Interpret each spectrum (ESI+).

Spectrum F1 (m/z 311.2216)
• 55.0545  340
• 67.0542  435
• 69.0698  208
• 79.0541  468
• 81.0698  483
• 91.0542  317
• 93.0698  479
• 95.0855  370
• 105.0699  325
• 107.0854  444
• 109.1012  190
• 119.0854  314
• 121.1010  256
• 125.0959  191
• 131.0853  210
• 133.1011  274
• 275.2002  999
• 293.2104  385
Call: The ion is C18H31O4+. Class: Fatty Acyls. It comes off at 5.2 min.
Peak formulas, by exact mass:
55.0545 = C4H7+
67.0542 = C5H7+
69.0698 = C5H9+
79.0541 = C6H7+
81.0698 = C6H9+
91.0542 = C7H7+
93.0698 = C7H9+
95.0855 = C7H11+
105.0699 = C8H9+
107.0854 = C8H11+
109.1012 = C8H13+
119.0854 = C9H11+
121.1010 = C9H13+
125.0959 = C8H13O+
131.0853 = C10H11+
133.1011 = C10H13+
275.2002 = C18H27O2+
293.2104 = C18H29O3+

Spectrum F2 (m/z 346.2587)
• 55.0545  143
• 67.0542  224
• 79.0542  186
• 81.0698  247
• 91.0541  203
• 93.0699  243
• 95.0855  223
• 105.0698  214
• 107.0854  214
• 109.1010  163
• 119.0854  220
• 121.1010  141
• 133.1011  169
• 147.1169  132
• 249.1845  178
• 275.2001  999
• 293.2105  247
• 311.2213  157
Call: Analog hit: alprostadil | CCCCCC(O)C=CC1C(O)CC(=O)C1CCCCCCC(=O)O | [M+NH4]+ | delta -26.0157 | -C2H2. Likely C18H32O5, observed as [M+NH4]+. Treat the relationship as a lead only. It comes off at 5.2 min.
Peak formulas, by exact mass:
55.0545 = C4H7+
67.0542 = C5H7+
79.0542 = C6H7+
81.0698 = C6H9+
91.0541 = C7H7+
93.0699 = C7H9+
95.0855 = C7H11+
105.0698 = C8H9+
107.0854 = C8H11+
109.1010 = C8H13+
119.0854 = C9H11+
121.1010 = C9H13+
133.1011 = C10H13+
147.1169 = C11H15+
249.1845 = C16H25O2+
275.2001 = C18H27O2+
293.2105 = C18H29O3+
311.2213 = C18H31O4+

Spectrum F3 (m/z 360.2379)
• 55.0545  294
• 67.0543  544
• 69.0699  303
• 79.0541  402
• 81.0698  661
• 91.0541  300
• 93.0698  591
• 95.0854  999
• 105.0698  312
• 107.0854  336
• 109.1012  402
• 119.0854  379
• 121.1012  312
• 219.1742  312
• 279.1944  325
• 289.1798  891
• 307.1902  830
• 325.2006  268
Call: C18H34NO6+; most likely C18H30O6 as [M+NH4]+. No structure assigned. It comes off at 5.2 min.
Peak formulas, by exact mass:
55.0545 = C4H7+
67.0543 = C5H7+
69.0699 = C5H9+
79.0541 = C6H7+
81.0698 = C6H9+
91.0541 = C7H7+
93.0698 = C7H9+
95.0854 = C7H11+
105.0698 = C8H9+
107.0854 = C8H11+
109.1012 = C8H13+
119.0854 = C9H11+
121.1012 = C9H13+
219.1742 = C15H23O+
279.1944 = C17H27O3+
289.1798 = C18H25O3+
307.1902 = C18H27O4+
325.2006 = C18H29O5+

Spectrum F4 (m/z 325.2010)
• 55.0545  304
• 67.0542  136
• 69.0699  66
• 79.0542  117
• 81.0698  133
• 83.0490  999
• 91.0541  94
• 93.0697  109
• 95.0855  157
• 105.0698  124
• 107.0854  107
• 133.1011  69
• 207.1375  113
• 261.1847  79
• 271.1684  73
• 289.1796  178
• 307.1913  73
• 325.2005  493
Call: The ion is C18H29O5+. It comes off at 5.2 min.
Peak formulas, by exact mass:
55.0545 = C4H7+
67.0542 = C5H7+
69.0699 = C5H9+
79.0542 = C6H7+
81.0698 = C6H9+
83.0490 = C5H7O+
91.0541 = C7H7+
93.0697 = C7H9+
95.0855 = C7H11+
105.0698 = C8H9+
107.0854 = C8H11+
133.1011 = C10H13+
207.1375 = C13H19O2+
261.1847 = C17H25O2+
271.1684 = C18H23O2+
289.1796 = C18H25O3+
307.1913 = C18H27O4+
325.2005 = C18H29O5+ (precursor)

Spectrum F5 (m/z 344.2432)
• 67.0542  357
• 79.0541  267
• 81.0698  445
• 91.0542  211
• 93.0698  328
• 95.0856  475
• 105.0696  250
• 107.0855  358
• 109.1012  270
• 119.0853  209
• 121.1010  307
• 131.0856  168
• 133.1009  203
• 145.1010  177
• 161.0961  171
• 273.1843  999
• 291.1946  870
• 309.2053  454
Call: The ion is C18H34NO5+. It comes off at 5.2 min.
Peak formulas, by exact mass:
67.0542 = C5H7+
79.0541 = C6H7+
81.0698 = C6H9+
91.0542 = C7H7+
93.0698 = C7H9+
95.0856 = C7H11+
105.0696 = C8H9+
107.0855 = C8H11+
109.1012 = C8H13+
119.0853 = C9H11+
121.1010 = C9H13+
131.0856 = C10H11+
133.1009 = C10H13+
145.1010 = C11H13+
161.0961 = C11H13O+
273.1843 = C18H25O2+
291.1946 = C18H27O3+
309.2053 = C18H29O4+

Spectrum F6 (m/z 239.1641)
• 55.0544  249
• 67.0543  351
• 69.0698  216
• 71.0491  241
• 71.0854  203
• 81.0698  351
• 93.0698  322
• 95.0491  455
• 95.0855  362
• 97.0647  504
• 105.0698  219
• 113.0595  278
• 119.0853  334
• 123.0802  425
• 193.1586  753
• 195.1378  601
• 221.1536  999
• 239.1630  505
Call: The ion is C14H23O3+. It comes off at 5.2 min.
Peak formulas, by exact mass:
55.0544 = C4H7+
67.0543 = C5H7+
69.0698 = C5H9+
71.0491 = C4H7O+
71.0854 = C5H11+
81.0698 = C6H9+
93.0698 = C7H9+
95.0491 = C6H7O+
95.0855 = C7H11+
97.0647 = C6H9O+
105.0698 = C8H9+
113.0595 = C6H9O2+
119.0853 = C9H11+
123.0802 = C8H11O+
193.1586 = C13H21O+
195.1378 = C12H19O2+
221.1536 = C14H21O2+
239.1630 = C14H23O3+ (precursor)

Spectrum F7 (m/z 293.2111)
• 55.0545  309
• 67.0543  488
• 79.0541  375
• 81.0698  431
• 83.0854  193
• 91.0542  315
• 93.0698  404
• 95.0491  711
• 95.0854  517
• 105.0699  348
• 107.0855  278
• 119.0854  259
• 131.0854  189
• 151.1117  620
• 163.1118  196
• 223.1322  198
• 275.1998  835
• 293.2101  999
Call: The ion is C18H29O3+. Class: Fatty Acyls. It comes off at 5.2 min.
Peak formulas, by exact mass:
55.0545 = C4H7+
67.0543 = C5H7+
79.0541 = C6H7+
81.0698 = C6H9+
83.0854 = C6H11+
91.0542 = C7H7+
93.0698 = C7H9+
95.0491 = C6H7O+
95.0854 = C7H11+
105.0699 = C8H9+
107.0855 = C8H11+
119.0854 = C9H11+
131.0854 = C10H11+
151.1117 = C10H15O+
163.1118 = C11H15O+
223.1322 = C13H19O3+
275.1998 = C18H27O2+
293.2101 = C18H29O3+ (precursor)

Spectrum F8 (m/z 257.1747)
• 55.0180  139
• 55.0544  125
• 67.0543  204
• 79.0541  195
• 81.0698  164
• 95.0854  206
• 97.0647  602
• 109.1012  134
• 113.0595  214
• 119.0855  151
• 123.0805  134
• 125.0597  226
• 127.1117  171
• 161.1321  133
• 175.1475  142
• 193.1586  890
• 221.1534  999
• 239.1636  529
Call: C14H25O4+; most likely C14H24O4 as [M+H]+. No structure assigned. It comes off at 5.2 min.
Peak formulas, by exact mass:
55.0180 = C3H3O+
55.0544 = C4H7+
67.0543 = C5H7+
79.0541 = C6H7+
81.0698 = C6H9+
95.0854 = C7H11+
97.0647 = C6H9O+
109.1012 = C8H13+
113.0595 = C6H9O2+
119.0855 = C9H11+
123.0805 = C8H11O+
125.0597 = C7H9O2+
127.1117 = C8H15O+
161.1321 = C12H17+
175.1475 = C13H19+
193.1586 = C13H21O+
221.1534 = C14H21O2+
239.1636 = C14H23O3+

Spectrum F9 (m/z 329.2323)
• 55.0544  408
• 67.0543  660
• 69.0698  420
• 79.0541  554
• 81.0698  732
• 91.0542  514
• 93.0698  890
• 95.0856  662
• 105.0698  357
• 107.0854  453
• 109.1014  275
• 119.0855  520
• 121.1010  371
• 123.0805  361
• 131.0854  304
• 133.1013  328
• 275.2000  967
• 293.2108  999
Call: The ion is C18H33O5+. It comes off at 5.2 min.
Peak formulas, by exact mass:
55.0544 = C4H7+
67.0543 = C5H7+
69.0698 = C5H9+
79.0541 = C6H7+
81.0698 = C6H9+
91.0542 = C7H7+
93.0698 = C7H9+
95.0856 = C7H11+
105.0698 = C8H9+
107.0854 = C8H11+
109.1014 = C8H13+
119.0855 = C9H11+
121.1010 = C9H13+
123.0805 = C8H11O+
131.0854 = C10H11+
133.1013 = C10H13+
275.2000 = C18H27O2+
293.2108 = C18H29O3+

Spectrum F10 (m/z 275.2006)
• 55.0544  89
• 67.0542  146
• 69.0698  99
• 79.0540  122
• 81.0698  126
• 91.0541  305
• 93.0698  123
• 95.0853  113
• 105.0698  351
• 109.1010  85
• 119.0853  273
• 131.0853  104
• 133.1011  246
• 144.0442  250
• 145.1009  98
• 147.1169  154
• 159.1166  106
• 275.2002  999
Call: The ion is C18H27O2+. Class: Fatty Acyls. Possibly formed in the source. It comes off at 5.2 min.
Peak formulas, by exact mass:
55.0544 = C4H7+
67.0542 = C5H7+
69.0698 = C5H9+
79.0540 = C6H7+
81.0698 = C6H9+
91.0541 = C7H7+
93.0698 = C7H9+
95.0853 = C7H11+
105.0698 = C8H9+
109.1010 = C8H13+
119.0853 = C9H11+
131.0853 = C10H11+
133.1011 = C10H13+
145.1009 = C11H13+
147.1169 = C11H15+
159.1166 = C12H15+
275.2002 = C18H27O2+ (precursor)

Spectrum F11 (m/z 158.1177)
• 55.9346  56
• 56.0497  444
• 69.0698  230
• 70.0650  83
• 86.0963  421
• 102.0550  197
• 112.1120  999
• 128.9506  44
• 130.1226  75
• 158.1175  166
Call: C8H16NO2+; most likely C8H15NO2 as [M+H]+. No structure assigned. It comes off at 5.2 min.
Ranked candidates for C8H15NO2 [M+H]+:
2-(ethenylamino)-4-methylpentanoic acid, C=CNC(CC(C)C)C(=O)O 13%
2-methyl-4-(2-methylpropyl)-1,3-oxazolidin-5-one, CC(C)CC1NC(C)OC1=O 4%
none of these 83%
Peak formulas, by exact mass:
56.0497 = C3H6N+
69.0698 = C5H9+
70.0650 = C4H8N+
86.0963 = C5H12N+
102.0550 = C4H8NO2+
112.1120 = C7H14N+
130.1226 = C7H16NO+
158.1175 = C8H16NO2+ (precursor)

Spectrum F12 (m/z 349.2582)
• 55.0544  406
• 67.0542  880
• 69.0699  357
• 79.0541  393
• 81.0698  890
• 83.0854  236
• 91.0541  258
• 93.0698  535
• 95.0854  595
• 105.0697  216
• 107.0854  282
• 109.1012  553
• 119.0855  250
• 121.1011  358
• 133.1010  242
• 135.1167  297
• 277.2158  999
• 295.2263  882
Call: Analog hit: FA 18:1;O2 | [M+H]+ | delta +34.0055 | +H2O2. Ion C18H37O6+, neutral C18H36O6. The formula is firmer than the structure. It comes off at 5.2 min.
Peak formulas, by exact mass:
55.0544 = C4H7+
67.0542 = C5H7+
69.0699 = C5H9+
79.0541 = C6H7+
81.0698 = C6H9+
83.0854 = C6H11+
91.0541 = C7H7+
93.0698 = C7H9+
95.0854 = C7H11+
105.0697 = C8H9+
107.0854 = C8H11+
109.1012 = C8H13+
119.0855 = C9H11+
121.1011 = C9H13+
135.1167 = C10H15+
295.2263 = C18H31O3+

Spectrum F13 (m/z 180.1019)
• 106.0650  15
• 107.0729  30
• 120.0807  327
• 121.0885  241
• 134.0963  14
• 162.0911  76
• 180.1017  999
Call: The ion is C10H14NO2+. Class: Pyridines and derivatives. It comes off at 5.3 min.
Peak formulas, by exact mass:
106.0650 = C7H8N+
120.0807 = C8H10N+
121.0885 = C8H11N+•
134.0963 = C9H12N+
162.0911 = C10H12NO+
180.1017 = C10H14NO2+ (precursor)

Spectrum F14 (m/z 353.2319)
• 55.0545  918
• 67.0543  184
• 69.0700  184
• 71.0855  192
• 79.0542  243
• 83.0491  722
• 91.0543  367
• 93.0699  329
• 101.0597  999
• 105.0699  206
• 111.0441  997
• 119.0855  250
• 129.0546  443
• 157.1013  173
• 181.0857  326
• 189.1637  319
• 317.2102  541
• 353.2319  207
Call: The ion is C20H33O5+. It comes off at 5.3 min.
Peak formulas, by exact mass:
55.0545 = C4H7+
67.0543 = C5H7+
69.0700 = C5H9+
71.0855 = C5H11+
79.0542 = C6H7+
83.0491 = C5H7O+
91.0543 = C7H7+
93.0699 = C7H9+
101.0597 = C5H9O2+
105.0699 = C8H9+
111.0441 = C6H7O2+
119.0855 = C9H11+
129.0546 = C6H9O3+
157.1013 = C12H13+
181.0857 = C10H13O3+
189.1637 = C14H21+
317.2102 = C20H29O3+
353.2319 = C20H33O5+ (precursor)

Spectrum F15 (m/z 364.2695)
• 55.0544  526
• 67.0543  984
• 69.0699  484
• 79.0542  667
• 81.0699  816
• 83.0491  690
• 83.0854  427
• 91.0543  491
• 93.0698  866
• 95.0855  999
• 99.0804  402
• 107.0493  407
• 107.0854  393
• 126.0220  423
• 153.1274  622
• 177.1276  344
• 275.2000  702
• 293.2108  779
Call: The ion is C18H38NO6+. It comes off at 5.3 min.
Peak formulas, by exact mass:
55.0544 = C4H7+
67.0543 = C5H7+
69.0699 = C5H9+
79.0542 = C6H7+
81.0699 = C6H9+
83.0491 = C5H7O+
83.0854 = C6H11+
91.0543 = C7H7+
93.0698 = C7H9+
95.0855 = C7H11+
99.0804 = C6H11O+
107.0493 = C7H7O+
107.0854 = C8H11+
153.1274 = C10H17O+
177.1276 = C12H17O+
275.2000 = C18H27O2+
293.2108 = C18H29O3+

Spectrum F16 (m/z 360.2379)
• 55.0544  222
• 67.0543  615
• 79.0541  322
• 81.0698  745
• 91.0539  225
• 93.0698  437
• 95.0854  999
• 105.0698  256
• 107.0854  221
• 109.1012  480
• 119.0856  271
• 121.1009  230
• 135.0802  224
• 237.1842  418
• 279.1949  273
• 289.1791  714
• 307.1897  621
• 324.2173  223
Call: The ion is C18H34NO6+. It comes off at 5.3 min.
Peak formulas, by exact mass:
55.0544 = C4H7+
67.0543 = C5H7+
79.0541 = C6H7+
81.0698 = C6H9+
91.0539 = C7H7+
93.0698 = C7H9+
95.0854 = C7H11+
105.0698 = C8H9+
107.0854 = C8H11+
109.1012 = C8H13+
119.0856 = C9H11+
121.1009 = C9H13+
135.0802 = C9H11O+
237.1842 = C15H25O2+
279.1949 = C17H27O3+
289.1791 = C18H25O3+
307.1897 = C18H27O4+
324.2173 = C18H30NO4+

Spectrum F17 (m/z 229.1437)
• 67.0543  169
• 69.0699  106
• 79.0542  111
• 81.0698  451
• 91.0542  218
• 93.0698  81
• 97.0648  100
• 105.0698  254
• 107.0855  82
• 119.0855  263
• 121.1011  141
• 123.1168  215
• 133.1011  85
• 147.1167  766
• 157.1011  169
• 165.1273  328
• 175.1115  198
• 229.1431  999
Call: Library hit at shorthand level: FA 12:2;O2 | C12H20O4 | [M+H]+. (fatty acid). It comes off at 5.3 min.
Peak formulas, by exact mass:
67.0543 = C5H7+
69.0699 = C5H9+
79.0542 = C6H7+
81.0698 = C6H9+
91.0542 = C7H7+
93.0698 = C7H9+
97.0648 = C6H9O+
105.0698 = C8H9+
107.0855 = C8H11+
119.0855 = C9H11+
121.1011 = C9H13+
123.1168 = C9H15+
133.1011 = C10H13+
147.1167 = C11H15+
157.1011 = C12H13+
165.1273 = C11H17O+
175.1115 = C12H15O+
229.1431 = C12H21O4+ (precursor)

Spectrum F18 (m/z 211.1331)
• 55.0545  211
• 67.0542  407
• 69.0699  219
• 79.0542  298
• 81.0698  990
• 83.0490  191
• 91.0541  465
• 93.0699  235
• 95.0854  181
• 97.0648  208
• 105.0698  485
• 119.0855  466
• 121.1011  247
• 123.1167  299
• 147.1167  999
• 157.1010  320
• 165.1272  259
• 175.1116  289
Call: The ion is C12H19O3+. It comes off at 5.3 min.
Peak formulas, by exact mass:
55.0545 = C4H7+
67.0542 = C5H7+
69.0699 = C5H9+
79.0542 = C6H7+
81.0698 = C6H9+
83.0490 = C5H7O+
91.0541 = C7H7+
93.0699 = C7H9+
95.0854 = C7H11+
97.0648 = C6H9O+
105.0698 = C8H9+
119.0855 = C9H11+
121.1011 = C9H13+
123.1167 = C9H15+
147.1167 = C11H15+
157.1010 = C12H13+
165.1272 = C11H17O+
175.1116 = C12H15O+

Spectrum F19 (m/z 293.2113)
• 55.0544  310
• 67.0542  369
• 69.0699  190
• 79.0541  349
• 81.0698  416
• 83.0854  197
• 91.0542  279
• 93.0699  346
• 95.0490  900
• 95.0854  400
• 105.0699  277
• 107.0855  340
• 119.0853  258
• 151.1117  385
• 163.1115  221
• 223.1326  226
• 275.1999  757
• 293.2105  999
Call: The ion is C18H29O3+. Class: Fatty Acyls. It comes off at 5.3 min.
Peak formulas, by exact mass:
55.0544 = C4H7+
67.0542 = C5H7+
69.0699 = C5H9+
79.0541 = C6H7+
81.0698 = C6H9+
83.0854 = C6H11+
91.0542 = C7H7+
93.0699 = C7H9+
95.0490 = C6H7O+
95.0854 = C7H11+
105.0699 = C8H9+
107.0855 = C8H11+
119.0853 = C9H11+
151.1117 = C10H15O+
163.1115 = C11H15O+
223.1326 = C13H19O3+
275.1999 = C18H27O2+
293.2105 = C18H29O3+ (precursor)

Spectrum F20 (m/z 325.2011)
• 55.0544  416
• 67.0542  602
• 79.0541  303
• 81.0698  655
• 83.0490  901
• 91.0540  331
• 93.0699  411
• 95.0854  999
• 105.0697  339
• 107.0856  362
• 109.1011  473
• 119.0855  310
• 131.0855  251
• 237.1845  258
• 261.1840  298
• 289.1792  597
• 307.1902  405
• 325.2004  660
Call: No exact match. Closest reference: FA 18:2;O3 ([M+H-2H2O]+ 293.2111), shifted by +31.9898 (+O2). That gives C18H29O5+. Probably two more oxygens; the site is not known. Treat the relationship as a lead only. It comes off at 5.3 min.
Peak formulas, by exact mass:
55.0544 = C4H7+
67.0542 = C5H7+
79.0541 = C6H7+
81.0698 = C6H9+
91.0540 = C7H7+
93.0699 = C7H9+
95.0854 = C7H11+
105.0697 = C8H9+
107.0856 = C8H11+
109.1011 = C8H13+
119.0855 = C9H11+
131.0855 = C10H11+
261.1840 = C17H25O2+
289.1792 = C18H25O3+
307.1902 = C18H27O4+
325.2004 = C18H29O5+ (precursor)

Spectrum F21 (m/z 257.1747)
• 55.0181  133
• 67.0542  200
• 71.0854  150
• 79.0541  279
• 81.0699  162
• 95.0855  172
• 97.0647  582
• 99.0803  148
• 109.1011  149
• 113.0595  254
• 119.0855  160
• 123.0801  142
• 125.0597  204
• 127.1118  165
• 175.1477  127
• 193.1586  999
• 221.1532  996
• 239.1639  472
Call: C14H25O4+; most likely C14H24O4 as [M+H]+. No structure assigned. It comes off at 5.3 min.
Peak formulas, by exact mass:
55.0181 = C3H3O+
67.0542 = C5H7+
71.0854 = C5H11+
79.0541 = C6H7+
81.0699 = C6H9+
95.0855 = C7H11+
97.0647 = C6H9O+
99.0803 = C6H11O+
109.1011 = C8H13+
113.0595 = C6H9O2+
119.0855 = C9H11+
123.0801 = C8H11O+
125.0597 = C7H9O2+
127.1118 = C8H15O+
175.1477 = C13H19+
193.1586 = C13H21O+
221.1532 = C14H21O2+
239.1639 = C14H23O3+

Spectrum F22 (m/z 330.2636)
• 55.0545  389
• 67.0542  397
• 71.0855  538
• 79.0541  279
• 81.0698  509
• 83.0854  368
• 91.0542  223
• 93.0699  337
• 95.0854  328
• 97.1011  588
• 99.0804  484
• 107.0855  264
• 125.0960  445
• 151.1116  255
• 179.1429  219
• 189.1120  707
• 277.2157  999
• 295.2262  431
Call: The ion is C18H36NO4+. Class: Fatty Acyls. It comes off at 5.3 min.
Peak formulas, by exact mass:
55.0545 = C4H7+
67.0542 = C5H7+
71.0855 = C5H11+
79.0541 = C6H7+
81.0698 = C6H9+
83.0854 = C6H11+
91.0542 = C7H7+
93.0699 = C7H9+
95.0854 = C7H11+
97.1011 = C7H13+
99.0804 = C6H11O+
107.0855 = C8H11+
125.0960 = C8H13O+
151.1116 = C10H15O+
179.1429 = C12H19O+
189.1120 = C9H17O4+
277.2157 = C18H29O2+
295.2262 = C18H31O3+

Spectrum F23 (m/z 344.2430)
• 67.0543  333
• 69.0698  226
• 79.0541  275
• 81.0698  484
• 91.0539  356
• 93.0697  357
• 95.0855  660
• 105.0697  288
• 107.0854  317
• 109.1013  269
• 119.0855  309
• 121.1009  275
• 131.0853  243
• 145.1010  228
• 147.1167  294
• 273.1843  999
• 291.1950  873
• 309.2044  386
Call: The ion is C18H34NO5+. It comes off at 5.3 min.
Peak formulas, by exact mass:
67.0543 = C5H7+
69.0698 = C5H9+
79.0541 = C6H7+
81.0698 = C6H9+
91.0539 = C7H7+
93.0697 = C7H9+
95.0855 = C7H11+
105.0697 = C8H9+
107.0854 = C8H11+
109.1013 = C8H13+
119.0855 = C9H11+
121.1009 = C9H13+
131.0853 = C10H11+
145.1010 = C11H13+
147.1167 = C11H15+
273.1843 = C18H25O2+
291.1950 = C18H27O3+

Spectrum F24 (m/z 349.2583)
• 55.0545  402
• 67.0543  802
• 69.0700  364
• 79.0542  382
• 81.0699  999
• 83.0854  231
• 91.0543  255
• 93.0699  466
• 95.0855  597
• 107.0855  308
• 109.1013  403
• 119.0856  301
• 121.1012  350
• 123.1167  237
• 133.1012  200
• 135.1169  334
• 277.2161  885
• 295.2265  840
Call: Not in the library, but it fragments like FA 18:1;O2 offset by +34.0055 = +H2O2. So [M+H]+ of C18H36O6. Treat the relationship as a lead only. It comes off at 5.3 min.
Peak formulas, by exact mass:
55.0545 = C4H7+
67.0543 = C5H7+
69.0700 = C5H9+
79.0542 = C6H7+
81.0699 = C6H9+
83.0854 = C6H11+
91.0543 = C7H7+
93.0699 = C7H9+
95.0855 = C7H11+
107.0855 = C8H11+
109.1013 = C8H13+
119.0856 = C9H11+
121.1012 = C9H13+
123.1167 = C9H15+
135.1169 = C10H15+
295.2265 = C18H31O3+

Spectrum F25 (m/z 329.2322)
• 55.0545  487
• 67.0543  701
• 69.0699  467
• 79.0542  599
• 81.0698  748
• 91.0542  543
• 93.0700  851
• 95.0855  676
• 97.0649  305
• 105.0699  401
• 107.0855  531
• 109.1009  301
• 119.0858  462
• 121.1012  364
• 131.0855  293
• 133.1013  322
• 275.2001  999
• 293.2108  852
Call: The ion is C18H33O5+. It comes off at 5.3 min.
Peak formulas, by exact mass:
55.0545 = C4H7+
67.0543 = C5H7+
69.0699 = C5H9+
79.0542 = C6H7+
81.0698 = C6H9+
91.0542 = C7H7+
93.0700 = C7H9+
95.0855 = C7H11+
97.0649 = C6H9O+
105.0699 = C8H9+
107.0855 = C8H11+
109.1009 = C8H13+
119.0858 = C9H11+
121.1012 = C9H13+
131.0855 = C10H11+
133.1013 = C10H13+
275.2001 = C18H27O2+
293.2108 = C18H29O3+

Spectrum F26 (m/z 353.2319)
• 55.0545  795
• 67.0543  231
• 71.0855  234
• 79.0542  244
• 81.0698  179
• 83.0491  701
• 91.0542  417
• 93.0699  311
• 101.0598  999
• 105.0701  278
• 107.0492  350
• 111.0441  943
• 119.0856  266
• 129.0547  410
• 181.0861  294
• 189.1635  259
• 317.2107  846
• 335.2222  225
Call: Level 4: C20H33O5+. It comes off at 5.3 min.
Peak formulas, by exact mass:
55.0545 = C4H7+
67.0543 = C5H7+
71.0855 = C5H11+
79.0542 = C6H7+
81.0698 = C6H9+
83.0491 = C5H7O+
91.0542 = C7H7+
93.0699 = C7H9+
101.0598 = C5H9O2+
105.0701 = C8H9+
107.0492 = C7H7O+
111.0441 = C6H7O2+
119.0856 = C9H11+
129.0547 = C6H9O3+
181.0861 = C10H13O3+
189.1635 = C14H21+
317.2107 = C20H29O3+
335.2222 = C20H31O4+

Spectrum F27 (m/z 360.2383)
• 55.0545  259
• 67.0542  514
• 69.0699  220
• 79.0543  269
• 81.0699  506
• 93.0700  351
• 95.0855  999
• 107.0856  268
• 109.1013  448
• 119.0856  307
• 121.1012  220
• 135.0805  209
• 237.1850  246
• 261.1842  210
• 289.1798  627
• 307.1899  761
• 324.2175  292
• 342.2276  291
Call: The ion is C18H34NO6+. It comes off at 5.3 min.
Peak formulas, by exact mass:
55.0545 = C4H7+
67.0542 = C5H7+
69.0699 = C5H9+
79.0543 = C6H7+
81.0699 = C6H9+
93.0700 = C7H9+
95.0855 = C7H11+
107.0856 = C8H11+
109.1013 = C8H13+
119.0856 = C9H11+
121.1012 = C9H13+
135.0805 = C9H11O+
237.1850 = C15H25O2+
261.1842 = C17H25O2+
289.1798 = C18H25O3+
307.1899 = C18H27O4+
324.2175 = C18H30NO4+
342.2276 = C18H32NO5+

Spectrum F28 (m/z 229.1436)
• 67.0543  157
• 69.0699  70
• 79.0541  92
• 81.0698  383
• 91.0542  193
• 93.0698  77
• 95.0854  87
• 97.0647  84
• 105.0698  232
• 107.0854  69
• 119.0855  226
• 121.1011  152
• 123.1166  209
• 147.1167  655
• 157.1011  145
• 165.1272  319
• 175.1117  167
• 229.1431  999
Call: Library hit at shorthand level: FA 12:2;O2 | C12H20O4 | [M+H]+. Only the carbons, unsaturation and extra oxygens of the chain are known. Compound class: fatty acid. It comes off at 5.3 min.
Peak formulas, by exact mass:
67.0543 = C5H7+
69.0699 = C5H9+
79.0541 = C6H7+
81.0698 = C6H9+
91.0542 = C7H7+
93.0698 = C7H9+
95.0854 = C7H11+
97.0647 = C6H9O+
105.0698 = C8H9+
107.0854 = C8H11+
119.0855 = C9H11+
121.1011 = C9H13+
123.1166 = C9H15+
147.1167 = C11H15+
157.1011 = C12H13+
165.1272 = C11H17O+
175.1117 = C12H15O+
229.1431 = C12H21O4+ (precursor)

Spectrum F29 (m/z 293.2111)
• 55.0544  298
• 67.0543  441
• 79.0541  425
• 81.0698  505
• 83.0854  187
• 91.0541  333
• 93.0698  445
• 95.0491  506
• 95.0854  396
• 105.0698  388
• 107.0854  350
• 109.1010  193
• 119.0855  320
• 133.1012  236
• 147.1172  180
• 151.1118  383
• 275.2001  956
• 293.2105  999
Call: The ion is C18H29O3+. Class: Fatty Acyls. It comes off at 5.3 min.
Peak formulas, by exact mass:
55.0544 = C4H7+
67.0543 = C5H7+
79.0541 = C6H7+
81.0698 = C6H9+
83.0854 = C6H11+
91.0541 = C7H7+
93.0698 = C7H9+
95.0491 = C6H7O+
95.0854 = C7H11+
105.0698 = C8H9+
107.0854 = C8H11+
109.1010 = C8H13+
119.0855 = C9H11+
133.1012 = C10H13+
147.1172 = C11H15+
151.1118 = C10H15O+
275.2001 = C18H27O2+
293.2105 = C18H29O3+ (precursor)

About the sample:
Sample origin: Mus musculus
MS platform: Q Exactive
Project: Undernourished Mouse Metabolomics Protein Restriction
